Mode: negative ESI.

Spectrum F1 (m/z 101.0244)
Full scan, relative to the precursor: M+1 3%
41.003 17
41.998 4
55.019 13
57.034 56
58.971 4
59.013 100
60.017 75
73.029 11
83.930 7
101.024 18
The ion is C4H5O3-. (p = 1.00). Observed at 406 s. CE 35.
Fragment ions: 101.024: C4H5O3- (precursor); 73.029: C3H5O2-; 59.013: C2H3O2-; 57.034: C3H5O-; 55.019: C3H3O-; 41.003: C2HO-

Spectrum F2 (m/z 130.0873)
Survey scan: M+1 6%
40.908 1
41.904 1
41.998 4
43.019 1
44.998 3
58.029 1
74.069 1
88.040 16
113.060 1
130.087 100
The ion is C6H12NO2-. Likely class: Carboxylic acids and derivatives. (p = 1.00). Observed at 406 s. CE 35.
Fragment ions: 130.087: C6H12NO2- (precursor); 113.060: C6H9O2-; 88.040: C3H6NO2-; 58.029: C2H4NO-; 44.998: CHO2-; 43.019: C2H3O-; 41.998: CNO-

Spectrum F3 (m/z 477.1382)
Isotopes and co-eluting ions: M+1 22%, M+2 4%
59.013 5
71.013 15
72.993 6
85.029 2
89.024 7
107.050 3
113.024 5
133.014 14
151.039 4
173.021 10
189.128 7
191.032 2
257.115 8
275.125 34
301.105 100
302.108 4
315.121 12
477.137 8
Likely formula C21H28O11 ([M+Na-2H]-, ion C21H26NaO11-). This ion alone may not settle the call. (p = 0.91). Observed at 406 s. CE 35.
Fragment ions: 477.137: C21H26NaO11- (precursor); 315.121: C16H20NaO5-; 301.105: C15H18NaO5-; 275.125: C14H20NaO4-; 257.115: C14H18NaO3-; 189.128: C13H17O-; 173.021: C8H6NaO3-; 151.039: C8H7O3-; 133.014: C4H5O5-; 113.024: C5H5O3-; 89.024: C3H5O3-; 72.993: C2HO3-; 71.013: C3H3O2-; 59.013: C2H3O2-

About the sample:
Species: Homo sapiens
MS platform: Thermo Orbitrap Fusion Lumos Tribrid
Sample metadata: clinical group: leukemia, long-term responder to CD19 CAR T therapy; time: day 28 after CAR T infusion; treatment: CD19 CAR T cell therapy; method: HILIC negative; material: bone marrow serum; outcome: Long-term responders
Project: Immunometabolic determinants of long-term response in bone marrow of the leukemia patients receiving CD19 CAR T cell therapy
